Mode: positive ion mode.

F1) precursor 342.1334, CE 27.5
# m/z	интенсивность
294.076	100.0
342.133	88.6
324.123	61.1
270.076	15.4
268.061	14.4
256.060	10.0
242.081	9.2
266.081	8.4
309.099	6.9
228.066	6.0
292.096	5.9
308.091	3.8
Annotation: C19H20NO5+; most likely C19H19NO5 as [M+H]+. No structure assigned. Confidence 1.00.
Annotated peaks: 228.066 = C13H10NO3+; 242.081 = C14H12NO3+; 256.060 = C14H10NO4+ (loss of C5H10O); 266.081 = C16H12NO3+ (loss of C3H8O2); 268.061 = C15H10NO4+ (loss of C4H10O); 270.076 = C15H12NO4+ (loss of C4H8O); 294.076 = C17H12NO4+ (loss of C2H8O); 324.123 = C19H18NO4+ (loss of H2O); 342.133 = precursor

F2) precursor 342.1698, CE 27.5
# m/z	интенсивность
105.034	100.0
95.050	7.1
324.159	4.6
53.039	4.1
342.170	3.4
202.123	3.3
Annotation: Composition C20H24NO4+; not identified further. Confidence 1.00.
Annotated peaks: 53.039 = C4H5+; 95.050 = C6H7O+; 105.034 = C7H5O+; 324.159 = C20H22NO3+ (loss of H2O); 342.170 = precursor

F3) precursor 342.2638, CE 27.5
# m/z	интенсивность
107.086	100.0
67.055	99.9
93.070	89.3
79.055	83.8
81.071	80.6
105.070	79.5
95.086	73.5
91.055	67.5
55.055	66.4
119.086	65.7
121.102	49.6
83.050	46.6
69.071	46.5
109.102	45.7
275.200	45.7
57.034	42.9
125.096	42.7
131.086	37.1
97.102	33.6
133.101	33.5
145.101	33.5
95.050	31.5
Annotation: C19H36NO4+; most likely C19H32O4 as [M+NH4]+. No structure assigned. Confidence 0.96.
Annotated peaks: 55.055 = C4H7+; 57.034 = C3H5O+; 67.055 = C5H7+; 69.071 = C5H9+; 79.055 = C6H7+; 81.071 = C6H9+; 83.050 = C5H7O+; 91.055 = C7H7+; 93.070 = C7H9+; 95.050 = C6H7O+; 95.086 = C7H11+; 97.102 = C7H13+; 105.070 = C8H9+; 107.086 = C8H11+; 109.102 = C8H13+; 119.086 = C9H11+; 121.102 = C9H13+; 125.096 = C8H13O+; 131.086 = C10H11+; 133.101 = C10H13+; 145.101 = C11H13+

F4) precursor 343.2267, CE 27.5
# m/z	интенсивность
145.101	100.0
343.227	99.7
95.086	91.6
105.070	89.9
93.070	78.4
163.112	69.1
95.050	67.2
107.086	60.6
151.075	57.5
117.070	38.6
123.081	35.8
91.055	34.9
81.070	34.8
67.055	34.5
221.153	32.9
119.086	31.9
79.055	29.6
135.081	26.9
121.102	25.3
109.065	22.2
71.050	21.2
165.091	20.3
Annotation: Composition C22H31O3+; not identified further. Confidence 1.00.
Annotated peaks: 67.055 = C5H7+; 71.050 = C4H7O+; 79.055 = C6H7+; 81.070 = C6H9+; 91.055 = C7H7+; 93.070 = C7H9+; 95.050 = C6H7O+; 95.086 = C7H11+; 105.070 = C8H9+; 107.086 = C8H11+; 109.065 = C7H9O+; 117.070 = C9H9+; 119.086 = C9H11+; 121.102 = C9H13+; 123.081 = C8H11O+; 135.081 = C9H11O+; 145.101 = C11H13+; 151.075 = C9H11O2+; 163.112 = C11H15O+; 165.091 = C10H13O2+; 343.227 = precursor

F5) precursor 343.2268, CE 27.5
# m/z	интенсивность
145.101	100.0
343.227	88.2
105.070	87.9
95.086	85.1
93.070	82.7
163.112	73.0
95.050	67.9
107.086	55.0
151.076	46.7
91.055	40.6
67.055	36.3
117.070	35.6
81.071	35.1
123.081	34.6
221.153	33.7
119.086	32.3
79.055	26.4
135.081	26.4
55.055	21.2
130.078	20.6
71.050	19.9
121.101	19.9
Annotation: Composition C22H31O3+; not identified further. Confidence 1.00.
Annotated peaks: 55.055 = C4H7+; 67.055 = C5H7+; 71.050 = C4H7O+; 79.055 = C6H7+; 81.071 = C6H9+; 91.055 = C7H7+; 93.070 = C7H9+; 95.050 = C6H7O+; 95.086 = C7H11+; 105.070 = C8H9+; 107.086 = C8H11+; 117.070 = C9H9+; 119.086 = C9H11+; 121.101 = C9H13+; 123.081 = C8H11O+; 130.078 = C10H10+•; 135.081 = C9H11O+; 145.101 = C11H13+; 151.076 = C9H11O2+; 163.112 = C11H15O+; 221.153 = C14H21O2+; 343.227 = precursor

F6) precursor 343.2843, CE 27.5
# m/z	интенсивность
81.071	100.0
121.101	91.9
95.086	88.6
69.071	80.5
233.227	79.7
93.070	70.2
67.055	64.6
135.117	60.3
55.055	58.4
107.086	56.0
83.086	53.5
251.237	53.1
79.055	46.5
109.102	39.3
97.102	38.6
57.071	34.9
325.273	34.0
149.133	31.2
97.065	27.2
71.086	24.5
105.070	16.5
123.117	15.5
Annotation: Lipid MG 17:1 (C20H38O4, [M+H]+); chains and positions are not fixed. Confidence 0.94.
Annotated peaks: 55.055 = C4H7+; 57.071 = C4H9+; 67.055 = C5H7+; 69.071 = C5H9+; 71.086 = C5H11+; 79.055 = C6H7+; 81.071 = C6H9+; 83.086 = C6H11+; 93.070 = C7H9+; 95.086 = C7H11+; 97.065 = C6H9O+; 97.102 = C7H13+; 105.070 = C8H9+; 107.086 = C8H11+; 109.102 = C8H13+; 121.101 = C9H13+; 123.117 = C9H15+; 135.117 = C10H15+; 149.133 = C11H17+; 233.227 = C17H29+; 251.237 = C17H31O+ (loss of C3H8O3); 325.273 = C20H37O3+ (loss of H2O)

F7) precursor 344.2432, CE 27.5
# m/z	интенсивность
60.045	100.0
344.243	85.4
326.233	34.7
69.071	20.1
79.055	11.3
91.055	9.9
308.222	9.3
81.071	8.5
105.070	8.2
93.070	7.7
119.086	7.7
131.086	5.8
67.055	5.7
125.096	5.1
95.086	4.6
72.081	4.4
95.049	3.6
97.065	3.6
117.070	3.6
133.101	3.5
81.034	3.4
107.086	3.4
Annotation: C18H34NO5+; most likely C18H33NO5 as [M+H]+. No structure assigned. Confidence 0.95.
Possible structures for C18H33NO5 [M+H]+ (probability): O=C(CCCCO)CCCCC=CCCC1NC(CO)C(O)C1O: 0.11; not listed: 0.89
Annotated peaks: 60.045 = C2H6NO+; 67.055 = C5H7+; 69.071 = C5H9+; 72.081 = C4H10N+; 79.055 = C6H7+; 81.071 = C6H9+; 91.055 = C7H7+; 93.070 = C7H9+; 95.086 = C7H11+; 105.070 = C8H9+; 119.086 = C9H11+; 125.096 = C8H13O+; 131.086 = C10H11+; 308.222 = C18H30NO3+ (loss of 2 H2O); 326.233 = C18H32NO4+ (loss of H2O); 344.243 = precursor

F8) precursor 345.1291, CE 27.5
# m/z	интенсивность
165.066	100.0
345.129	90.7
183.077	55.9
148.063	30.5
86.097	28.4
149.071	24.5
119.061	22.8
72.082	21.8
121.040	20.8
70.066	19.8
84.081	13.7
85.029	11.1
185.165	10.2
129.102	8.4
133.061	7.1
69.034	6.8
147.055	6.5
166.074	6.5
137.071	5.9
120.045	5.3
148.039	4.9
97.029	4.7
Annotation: C14H21N2O8+; most likely C14H20N2O8 as [M+H]+. No structure assigned. Confidence 0.92.
Annotated peaks: 69.034 = C4H5O+; 70.066 = C4H8N+; 72.082 = C4H10N+; 84.081 = C5H10N+; 85.029 = C4H5O2+; 86.097 = C5H12N+; 97.029 = C5H5O2+; 119.061 = C7H7N2+; 120.045 = C7H6NO+; 121.040 = C6H5N2O+; 129.102 = C6H13N2O+; 133.061 = C4H9N2O3+; 137.071 = C7H9N2O+; 147.055 = C8H7N2O+; 148.039 = C8H6NO2+; 148.063 = C8H8N2O+•; 149.071 = C8H9N2O+; 165.066 = C8H9N2O2+; 183.077 = C8H11N2O3+; 345.129 = precursor

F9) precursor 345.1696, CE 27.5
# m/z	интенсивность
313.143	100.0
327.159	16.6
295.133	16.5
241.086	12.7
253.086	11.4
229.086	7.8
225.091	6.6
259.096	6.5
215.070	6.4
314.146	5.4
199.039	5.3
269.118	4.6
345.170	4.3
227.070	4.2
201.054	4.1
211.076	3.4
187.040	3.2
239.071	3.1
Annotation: Composition C20H25O5+; not identified further. Confidence 1.00.
Annotated peaks: 199.039 = C12H7O3+; 201.054 = C12H9O3+; 215.070 = C13H11O3+; 225.091 = C15H13O2+; 227.070 = C14H11O3+; 229.086 = C14H13O3+; 241.086 = C15H13O3+; 259.096 = C15H15O4+ (loss of C5H10O); 269.118 = C17H17O3+ (loss of C3H8O2); 295.133 = C19H19O3+ (loss of CH6O2); 313.143 = C19H21O4+ (loss of CH4O); 327.159 = C20H23O4+ (loss of H2O); 345.170 = precursor

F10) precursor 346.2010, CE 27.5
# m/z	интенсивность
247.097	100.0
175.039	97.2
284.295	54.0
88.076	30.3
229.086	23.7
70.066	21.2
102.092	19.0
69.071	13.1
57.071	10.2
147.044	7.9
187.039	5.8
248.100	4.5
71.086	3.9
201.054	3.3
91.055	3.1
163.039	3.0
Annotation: Composition C20H28NO4+; not identified further. Class: Coumarins and derivatives. Confidence 1.00.
Annotated peaks: 57.071 = C4H9+; 69.071 = C5H9+; 147.044 = C9H7O2+; 175.039 = C10H7O3+; 187.039 = C11H7O3+; 229.086 = C14H13O3+; 247.097 = C14H15O4+ (loss of C6H13N)

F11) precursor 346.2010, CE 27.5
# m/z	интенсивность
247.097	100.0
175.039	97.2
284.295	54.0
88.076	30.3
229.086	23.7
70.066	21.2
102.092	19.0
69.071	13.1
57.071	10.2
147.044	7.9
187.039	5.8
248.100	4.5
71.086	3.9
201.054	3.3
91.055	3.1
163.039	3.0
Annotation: Composition C20H28NO4+; not identified further. Class: Coumarins and derivatives. Confidence 1.00.
Annotated peaks: 57.071 = C4H9+; 69.071 = C5H9+; 147.044 = C9H7O2+; 175.039 = C10H7O3+; 187.039 = C11H7O3+; 229.086 = C14H13O3+; 247.097 = C14H15O4+ (loss of C6H13N)

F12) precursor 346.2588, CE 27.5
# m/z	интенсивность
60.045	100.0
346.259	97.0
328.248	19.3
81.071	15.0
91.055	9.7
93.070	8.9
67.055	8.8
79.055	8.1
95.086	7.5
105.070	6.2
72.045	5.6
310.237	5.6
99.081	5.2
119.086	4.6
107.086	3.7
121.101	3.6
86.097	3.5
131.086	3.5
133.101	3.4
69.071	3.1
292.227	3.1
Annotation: C18H36NO5+; most likely C18H35NO5 as [M+H]+. No structure assigned. Confidence 0.94.
Annotated peaks: 60.045 = C2H6NO+; 67.055 = C5H7+; 72.045 = C3H6NO+; 79.055 = C6H7+; 81.071 = C6H9+; 91.055 = C7H7+; 93.070 = C7H9+; 95.086 = C7H11+; 99.081 = C6H11O+; 105.070 = C8H9+; 119.086 = C9H11+; 310.237 = C18H32NO3+ (loss of 2 H2O); 328.248 = C18H34NO4+ (loss of H2O); 346.259 = precursor

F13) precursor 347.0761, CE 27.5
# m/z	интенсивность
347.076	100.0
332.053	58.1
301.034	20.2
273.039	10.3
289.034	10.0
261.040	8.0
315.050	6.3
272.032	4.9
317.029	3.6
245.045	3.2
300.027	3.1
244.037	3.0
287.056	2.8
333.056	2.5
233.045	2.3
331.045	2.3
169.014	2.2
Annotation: [M+H]+, C17H14O8, c1cc(O)c(OC)cc1-c1oc2c(OC)c(O)cc(O)c2c(=O)c1O, Limocitrin [level 2]. Belongs to Phenylpropanoids and polyketides > Flavonoids.
Annotated peaks: 169.014 = C7H5O5+; 233.045 = C12H9O5+; 245.045 = C13H9O5+; 261.040 = C13H9O6+ (loss of C4H6O2); 273.039 = C14H9O6+ (loss of C3H6O2); 287.056 = C15H11O6+ (loss of C2H4O2); 289.034 = C14H9O7+ (loss of C3H6O); 301.034 = C15H9O7+ (loss of C2H6O); 315.050 = C16H11O7+ (loss of CH4O); 317.029 = C15H9O8+ (loss of C2H6); 331.045 = C16H11O8+ (loss of CH4); 332.053 = C16H12O8+•; 347.076 = precursor

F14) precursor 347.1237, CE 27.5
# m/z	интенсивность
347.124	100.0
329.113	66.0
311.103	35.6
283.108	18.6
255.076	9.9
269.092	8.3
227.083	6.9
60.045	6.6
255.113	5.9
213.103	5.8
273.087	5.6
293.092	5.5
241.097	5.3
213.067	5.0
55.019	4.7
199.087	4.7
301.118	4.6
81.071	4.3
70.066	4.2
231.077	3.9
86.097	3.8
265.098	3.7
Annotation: C17H19N2O6+; most likely C17H18N2O6 as [M+H]+. No structure assigned. Confidence 0.86.
Possible structures for C17H18N2O6 [M+H]+ (probability): O=Cc1cc(CCC(=O)O)c(Cc2[nH]c(C=O)cc2CCC(=O)O)[nH]1: 0.20; not listed: 0.80
Annotated peaks: 55.019 = C3H3O+; 60.045 = C2H6NO+; 70.066 = C4H8N+; 81.071 = C6H9+; 86.097 = C5H12N+; 199.087 = C12H11N2O+; 213.067 = C12H9N2O2+; 213.103 = C13H13N2O+; 227.083 = C13H11N2O2+; 231.077 = C12H11N2O3+; 241.097 = C14H13N2O2+; 255.076 = C14H11N2O3+ (loss of C3H8O3); 255.113 = C15H15N2O2+ (loss of C2H4O4); 265.098 = C16H13N2O2+ (loss of CH6O4); 269.092 = C15H13N2O3+ (loss of C2H6O3); 273.087 = C14H13N2O4+ (loss of C3H6O2); 283.108 = C16H15N2O3+ (loss of CH2O2 + H2O); 293.092 = C17H13N2O3+ (loss of 3 H2O); 311.103 = C17H15N2O4+ (loss of 2 H2O); 329.113 = C17H17N2O5+ (loss of H2O); 347.124 = precursor

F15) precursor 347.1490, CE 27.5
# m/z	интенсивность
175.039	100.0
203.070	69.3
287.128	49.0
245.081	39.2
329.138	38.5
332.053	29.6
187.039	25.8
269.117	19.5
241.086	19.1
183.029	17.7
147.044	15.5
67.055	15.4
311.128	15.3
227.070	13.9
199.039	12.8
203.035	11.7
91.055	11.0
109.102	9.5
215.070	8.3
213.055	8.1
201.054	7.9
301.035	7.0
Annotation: Composition C19H23O6+; not identified further. Class: Coumarins and derivatives. Confidence 1.00.
Annotated peaks: 67.055 = C5H7+; 91.055 = C7H7+; 109.102 = C8H13+; 147.044 = C9H7O2+; 175.039 = C10H7O3+; 183.029 = C8H7O5+; 187.039 = C11H7O3+; 199.039 = C12H7O3+; 201.054 = C12H9O3+; 203.035 = C11H7O4+; 203.070 = C12H11O3+; 213.055 = C13H9O3+; 215.070 = C13H11O3+; 227.070 = C14H11O3+; 241.086 = C15H13O3+; 245.081 = C14H13O4+; 269.117 = C17H17O3+ (loss of C2H6O3); 287.128 = C17H19O4+ (loss of C2H4O2); 311.128 = C19H19O4+ (loss of 2 H2O); 329.138 = C19H21O5+ (loss of H2O)

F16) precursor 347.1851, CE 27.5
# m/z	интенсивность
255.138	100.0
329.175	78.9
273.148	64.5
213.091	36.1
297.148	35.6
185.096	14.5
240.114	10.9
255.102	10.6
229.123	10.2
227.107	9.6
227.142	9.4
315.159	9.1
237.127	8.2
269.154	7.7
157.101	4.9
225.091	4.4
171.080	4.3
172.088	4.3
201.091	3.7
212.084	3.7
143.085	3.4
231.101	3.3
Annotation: Composition C20H27O5+; not identified further. Confidence 1.00.
Annotated peaks: 157.101 = C12H13+; 171.080 = C12H11O+; 185.096 = C13H13O+; 213.091 = C14H13O2+; 227.107 = C15H15O2+; 229.123 = C15H17O2+; 237.127 = C17H17O+; 240.114 = C16H16O2+•; 255.138 = C17H19O2+ (loss of C3H8O3); 269.154 = C18H21O2+ (loss of C2H6O3); 273.148 = C17H21O3+ (loss of C3H6O2); 297.148 = C19H21O3+ (loss of CH6O2); 315.159 = C19H23O4+ (loss of CH4O); 329.175 = C20H25O4+ (loss of H2O)

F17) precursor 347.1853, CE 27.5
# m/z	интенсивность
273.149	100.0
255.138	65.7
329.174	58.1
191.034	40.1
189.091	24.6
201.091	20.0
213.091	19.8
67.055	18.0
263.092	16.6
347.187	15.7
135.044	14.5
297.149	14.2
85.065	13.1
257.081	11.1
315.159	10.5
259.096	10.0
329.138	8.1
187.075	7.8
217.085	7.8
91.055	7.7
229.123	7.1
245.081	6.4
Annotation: Composition C20H27O5+; not identified further. Confidence 0.99.
Annotated peaks: 67.055 = C5H7+; 85.065 = C5H9O+; 91.055 = C7H7+; 135.044 = C8H7O2+; 187.075 = C12H11O2+; 189.091 = C12H13O2+; 191.034 = C10H7O4+; 201.091 = C13H13O2+; 213.091 = C14H13O2+; 217.085 = C13H13O3+; 229.123 = C15H17O2+; 245.081 = C14H13O4+; 255.138 = C17H19O2+ (loss of C3H8O3); 259.096 = C15H15O4+ (loss of C5H12O); 263.092 = C14H15O5+ (loss of C6H12); 273.149 = C17H21O3+ (loss of C3H6O2); 297.149 = C19H21O3+ (loss of CH6O2); 329.174 = C20H25O4+ (loss of H2O); 347.187 = precursor

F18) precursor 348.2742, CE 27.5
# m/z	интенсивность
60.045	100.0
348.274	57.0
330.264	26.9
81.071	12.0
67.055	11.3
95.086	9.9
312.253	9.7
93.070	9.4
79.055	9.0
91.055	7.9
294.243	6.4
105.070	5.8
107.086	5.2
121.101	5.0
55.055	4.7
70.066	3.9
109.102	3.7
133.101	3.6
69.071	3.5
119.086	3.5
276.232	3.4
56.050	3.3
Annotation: C18H38NO5+; most likely C18H37NO5 as [M+H]+. No structure assigned. Confidence 0.99.
Annotated peaks: 55.055 = C4H7+; 60.045 = C2H6NO+; 67.055 = C5H7+; 79.055 = C6H7+; 81.071 = C6H9+; 91.055 = C7H7+; 93.070 = C7H9+; 95.086 = C7H11+; 105.070 = C8H9+; 107.086 = C8H11+; 121.101 = C9H13+; 294.243 = C18H32NO2+ (loss of 3 H2O); 312.253 = C18H34NO3+ (loss of 2 H2O); 330.264 = C18H36NO4+ (loss of H2O); 348.274 = precursor

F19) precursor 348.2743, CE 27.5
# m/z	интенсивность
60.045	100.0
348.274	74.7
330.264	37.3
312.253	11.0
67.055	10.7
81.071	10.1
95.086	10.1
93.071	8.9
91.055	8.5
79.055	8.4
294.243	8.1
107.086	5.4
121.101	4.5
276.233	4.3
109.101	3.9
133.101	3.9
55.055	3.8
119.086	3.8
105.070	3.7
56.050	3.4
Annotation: C18H38NO5+; most likely C18H37NO5 as [M+H]+. No structure assigned. Confidence 0.99.
Annotated peaks: 60.045 = C2H6NO+; 67.055 = C5H7+; 79.055 = C6H7+; 81.071 = C6H9+; 91.055 = C7H7+; 93.071 = C7H9+; 95.086 = C7H11+; 107.086 = C8H11+; 121.101 = C9H13+; 276.233 = C18H30NO+ (loss of H8O4); 294.243 = C18H32NO2+ (loss of 3 H2O); 312.253 = C18H34NO3+ (loss of 2 H2O); 330.264 = C18H36NO4+ (loss of H2O); 348.274 = precursor

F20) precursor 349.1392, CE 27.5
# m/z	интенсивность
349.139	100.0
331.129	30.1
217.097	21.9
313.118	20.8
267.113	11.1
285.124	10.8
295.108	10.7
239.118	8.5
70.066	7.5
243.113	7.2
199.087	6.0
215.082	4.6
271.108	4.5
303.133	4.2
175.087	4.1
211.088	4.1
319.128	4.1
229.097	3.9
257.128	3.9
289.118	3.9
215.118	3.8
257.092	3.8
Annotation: C17H21N2O6+; most likely C17H20N2O6 as [M+H]+. No structure assigned. Confidence 0.79.
Annotated peaks: 70.066 = C4H8N+; 175.087 = C10H11N2O+; 199.087 = C12H11N2O+; 211.088 = C13H11N2O+; 215.082 = C12H11N2O2+; 215.118 = C13H15N2O+; 217.097 = C12H13N2O2+; 229.097 = C13H13N2O2+; 239.118 = C15H15N2O+; 243.113 = C14H15N2O2+; 257.092 = C14H13N2O3+ (loss of C3H8O3); 257.128 = C15H17N2O2+ (loss of C2H4O4); 267.113 = C16H15N2O2+ (loss of CH6O4); 271.108 = C15H15N2O3+ (loss of C2H6O3); 285.124 = C16H17N2O3+ (loss of CH2O2 + H2O); 289.118 = C15H17N2O4+ (loss of C2H4O2); 295.108 = C17H15N2O3+ (loss of 3 H2O); 303.133 = C16H19N2O4+ (loss of CH2O2); 313.118 = C17H17N2O4+ (loss of 2 H2O); 331.129 = C17H19N2O5+ (loss of H2O); 349.139 = precursor

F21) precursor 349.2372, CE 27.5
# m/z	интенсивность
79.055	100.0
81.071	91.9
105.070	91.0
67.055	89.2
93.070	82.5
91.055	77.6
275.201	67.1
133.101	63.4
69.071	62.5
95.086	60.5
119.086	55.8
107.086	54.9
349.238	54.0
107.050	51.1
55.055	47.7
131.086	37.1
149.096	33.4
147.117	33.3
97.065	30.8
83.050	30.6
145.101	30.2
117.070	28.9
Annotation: Composition C21H33O4+; not identified further. Confidence 1.00.
Possible structures for C21H34O5 [M+H-H2O]+ (probability): CCC=CCC1C(=O)C=CC1CCCCCCCC(=O)OCC(O)CO: 0.38; not listed: 0.62
Annotated peaks: 55.055 = C4H7+; 67.055 = C5H7+; 69.071 = C5H9+; 79.055 = C6H7+; 81.071 = C6H9+; 83.050 = C5H7O+; 91.055 = C7H7+; 93.070 = C7H9+; 95.086 = C7H11+; 97.065 = C6H9O+; 105.070 = C8H9+; 107.050 = C7H7O+; 107.086 = C8H11+; 117.070 = C9H9+; 119.086 = C9H11+; 131.086 = C10H11+; 133.101 = C10H13+; 145.101 = C11H13+; 147.117 = C11H15+; 149.096 = C10H13O+; 275.201 = C18H27O2+ (loss of C3H6O2); 349.238 = precursor

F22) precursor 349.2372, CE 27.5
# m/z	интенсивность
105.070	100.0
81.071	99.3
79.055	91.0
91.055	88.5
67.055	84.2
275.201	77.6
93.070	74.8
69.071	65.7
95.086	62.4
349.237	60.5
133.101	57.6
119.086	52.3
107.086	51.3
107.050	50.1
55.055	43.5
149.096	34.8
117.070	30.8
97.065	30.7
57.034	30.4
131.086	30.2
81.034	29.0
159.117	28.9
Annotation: Composition C21H33O4+; not identified further. Confidence 1.00.
Annotated peaks: 55.055 = C4H7+; 57.034 = C3H5O+; 67.055 = C5H7+; 69.071 = C5H9+; 79.055 = C6H7+; 81.034 = C5H5O+; 81.071 = C6H9+; 91.055 = C7H7+; 93.070 = C7H9+; 95.086 = C7H11+; 97.065 = C6H9O+; 105.070 = C8H9+; 107.050 = C7H7O+; 107.086 = C8H11+; 117.070 = C9H9+; 119.086 = C9H11+; 131.086 = C10H11+; 133.101 = C10H13+; 149.096 = C10H13O+; 159.117 = C12H15+; 275.201 = C18H27O2+ (loss of C3H6O2); 349.237 = precursor

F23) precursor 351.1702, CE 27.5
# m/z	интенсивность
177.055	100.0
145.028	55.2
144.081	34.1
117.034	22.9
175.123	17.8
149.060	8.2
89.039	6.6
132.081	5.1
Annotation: C21H23N2O3+; most likely C21H22N2O3 as [M+H]+. No structure assigned. Confidence 0.98.
Possible structures for C21H22N2O3 [M+H]+ (probability): COc1cc(C=CC(=O)N(C)CCc2c[nH]c3ccccc23)ccc1O (in silico): 0.19; not listed: 0.81
Annotated peaks: 89.039 = C7H5+; 117.034 = C8H5O+; 132.081 = C9H10N+; 144.081 = C10H10N+; 145.028 = C9H5O2+; 149.060 = C9H9O2+; 175.123 = C11H15N2+; 177.055 = C10H9O3+

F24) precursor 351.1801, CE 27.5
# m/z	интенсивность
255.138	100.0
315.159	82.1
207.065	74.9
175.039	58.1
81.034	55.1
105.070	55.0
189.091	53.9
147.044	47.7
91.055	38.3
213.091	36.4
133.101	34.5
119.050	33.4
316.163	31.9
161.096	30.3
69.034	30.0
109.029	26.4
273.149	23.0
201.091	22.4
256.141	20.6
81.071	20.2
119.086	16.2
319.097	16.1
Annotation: C19H27O6+; most likely C19H26O6 as [M+H]+. No structure assigned. Confidence 0.95.
Annotated peaks: 69.034 = C4H5O+; 81.034 = C5H5O+; 81.071 = C6H9+; 91.055 = C7H7+; 105.070 = C8H9+; 109.029 = C6H5O2+; 119.050 = C8H7O+; 119.086 = C9H11+; 133.101 = C10H13+; 147.044 = C9H7O2+; 161.096 = C11H13O+; 175.039 = C10H7O3+; 189.091 = C12H13O2+; 201.091 = C13H13O2+; 207.065 = C11H11O4+; 255.138 = C17H19O2+ (loss of C2H8O4); 273.149 = C17H21O3+ (loss of C2H6O3); 315.159 = C19H23O4+ (loss of 2 H2O)

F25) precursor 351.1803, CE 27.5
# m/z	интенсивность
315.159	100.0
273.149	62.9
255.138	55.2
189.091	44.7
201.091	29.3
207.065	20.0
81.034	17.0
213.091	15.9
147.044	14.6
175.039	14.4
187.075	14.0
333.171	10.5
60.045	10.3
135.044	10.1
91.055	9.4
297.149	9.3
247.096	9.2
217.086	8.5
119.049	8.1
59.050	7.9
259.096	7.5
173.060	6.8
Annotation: C19H27O6+; most likely C19H26O6 as [M+H]+. No structure assigned. Confidence 0.96.
Annotated peaks: 59.050 = C3H7O+; 81.034 = C5H5O+; 91.055 = C7H7+; 119.049 = C8H7O+; 135.044 = C8H7O2+; 147.044 = C9H7O2+; 173.060 = C11H9O2+; 175.039 = C10H7O3+; 187.075 = C12H11O2+; 189.091 = C12H13O2+; 201.091 = C13H13O2+; 207.065 = C11H11O4+; 217.086 = C13H13O3+; 247.096 = C14H15O4+; 255.138 = C17H19O2+ (loss of C2H8O4); 273.149 = C17H21O3+ (loss of C2H6O3); 297.149 = C19H21O3+ (loss of 3 H2O); 315.159 = C19H23O4+ (loss of 2 H2O); 333.171 = C19H25O5+ (loss of H2O)

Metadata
Organism listed for the study: Citrus trifoliata
Mass spectrometer: Q Exactive
Data set: Reference metabolome of Citrus trifoliata, several tissues, redundant spectra removed
